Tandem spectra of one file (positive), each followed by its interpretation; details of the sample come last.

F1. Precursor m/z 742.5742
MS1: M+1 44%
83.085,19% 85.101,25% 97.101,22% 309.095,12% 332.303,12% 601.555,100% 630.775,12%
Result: Ion formula C42H81NO7P+; adduct and structure open. Class: Glycerophospholipids. tR 15.4 min. Collision energy 30.
Annotated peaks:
601.555 C40H73O3+
97.101 C7H13+
85.101 C6H13+
83.085 C6H11+

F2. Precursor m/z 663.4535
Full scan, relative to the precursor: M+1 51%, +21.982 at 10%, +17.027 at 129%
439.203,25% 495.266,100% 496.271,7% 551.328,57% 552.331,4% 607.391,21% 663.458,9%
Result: Level 2: Tris(2,4-di-tert-butylphenyl)phosphate | C42H63O4P | [M+H]+ | CC(C)(C)c1ccc(OP(=O)(Oc2ccc(C(C)(C)C)cc2C(C)(C)C)Oc2ccc(C(C)(C)C)cc2C(C)(C)C)c(C(C)(C)C)c1. Belongs to Organic acids and derivatives / Organic phosphoric acids and derivatives. tR 15.4 min. Collision energy 30.
Annotated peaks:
663.458 C42H64O4P+ precursor
607.391 C38H56O4P+
551.328 C34H48O4P+
495.266 C30H40O4P+
439.203 C26H32O4P+

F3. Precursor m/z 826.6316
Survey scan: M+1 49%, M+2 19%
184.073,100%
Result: Ion formula C47H89NO8P+; adduct and structure open. Class: Glycerophospholipids. tR 15.3 min. Collision energy 30.
Annotated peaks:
184.073 C5H15NO4P+

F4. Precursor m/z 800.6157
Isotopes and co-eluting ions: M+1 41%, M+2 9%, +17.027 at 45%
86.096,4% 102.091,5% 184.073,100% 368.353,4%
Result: Ion formula C45H87NO8P+; adduct and structure open. Class: Glycerophospholipids. tR 15.3 min. Collision energy 30.
Annotated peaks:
184.073 C5H15NO4P+
102.091 C5H12NO+
86.096 C5H12N+

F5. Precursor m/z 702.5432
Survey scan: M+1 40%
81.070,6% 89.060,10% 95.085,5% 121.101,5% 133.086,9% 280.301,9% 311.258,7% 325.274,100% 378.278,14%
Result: Ion formula C39H77NO7P+; adduct and structure open. Class: Glycerophospholipids. tR 15.3 min. Collision energy 30.
Annotated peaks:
378.278 C26H36NO+
325.274 C20H37O3+
311.258 C19H35O3+
121.101 C9H13+
95.085 C7H11+
81.070 C6H9+

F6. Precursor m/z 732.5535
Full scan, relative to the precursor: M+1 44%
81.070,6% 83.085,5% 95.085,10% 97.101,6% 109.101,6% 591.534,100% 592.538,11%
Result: Fragments are those of a phosphatidylethanolamine. Mass fits PE 35:1, C40H78NO8P, as [M+H]+. tR 15.3 min. Collision energy 30.
Annotated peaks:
591.534 C38H71O4+
109.101 C8H13+
97.101 C7H13+
95.085 C7H11+
83.085 C6H11+
81.070 C6H9+

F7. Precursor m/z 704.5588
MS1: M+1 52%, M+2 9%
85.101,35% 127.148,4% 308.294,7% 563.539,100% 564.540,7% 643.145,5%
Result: Ion formula C39H79NO7P+; adduct and structure open. Class: Glycerophospholipids. tR 15.3 min. Collision energy 30.
Annotated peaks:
563.539 C37H71O3+
308.294 C20H38NO+
127.148 C9H19+
85.101 C6H13+

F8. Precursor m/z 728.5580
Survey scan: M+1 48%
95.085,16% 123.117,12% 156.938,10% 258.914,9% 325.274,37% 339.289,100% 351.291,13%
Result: Ion formula C41H79NO7P+; adduct and structure open. Class: Glycerophospholipids. tR 15.3 min. Collision energy 30.
Annotated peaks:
351.291 C25H37N+•
339.289 C21H39O3+
123.117 C9H15+
95.085 C7H11+

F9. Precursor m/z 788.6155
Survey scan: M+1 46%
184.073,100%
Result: C44H87NO8P+; most likely C44H86NO8P as [M+H]+. No structure assigned. Class: Glycerophospholipids. tR 15.4 min. Collision energy 30.
Annotated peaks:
184.073 C5H15NO4P+

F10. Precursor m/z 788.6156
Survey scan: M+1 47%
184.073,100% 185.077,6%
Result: Fragments are those of a phosphatidylcholine. Mass fits PC 36:1, C44H86NO8P, as [M+H]+. tR 15.4 min. Collision energy 30.
Annotated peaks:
184.073 C5H15NO4P+

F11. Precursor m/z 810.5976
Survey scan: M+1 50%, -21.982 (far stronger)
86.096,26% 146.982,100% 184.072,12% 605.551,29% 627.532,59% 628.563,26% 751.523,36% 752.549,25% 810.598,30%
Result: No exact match. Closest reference: PC 34:1 ([M+Na]+ 782.5670), shifted by +28.0313 (+C2H4). Formula C44H86NO8P, [M+Na]+. Reads as C2H4 more (chain two carbons longer, or two methyls). Treat the relationship as a lead only. tR 15.4 min. Collision energy 30.
Annotated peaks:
810.598 C44H86NNaO8P+ precursor
751.523 C41H77NaO8P+
605.551 C39H73O4+
146.982 C2H5NaO4P+
86.096 C5H12N+

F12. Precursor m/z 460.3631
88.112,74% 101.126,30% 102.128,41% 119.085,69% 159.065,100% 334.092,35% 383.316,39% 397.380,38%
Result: Ion formula C25H50NO6+; adduct and structure open. tR 15.3 min. Collision energy 30.
Annotated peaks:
383.316 C23H43O4+
159.065 C7H11O4+
119.085 C9H11+

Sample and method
Organism or sample type: Caenorhabditis elegans
Acquired on: Thermo Orbitrap ID-X Tribrid
Material: whole worms (day 1 adults)
Time: day 1 adult
Method: positive mode lipidomics, C18
Medium: NGM plates with OP50, 51 mM NaCl
Genotype: osm-8(dr170) mutant
Sample: sample source: C.Elegans tissue
Study: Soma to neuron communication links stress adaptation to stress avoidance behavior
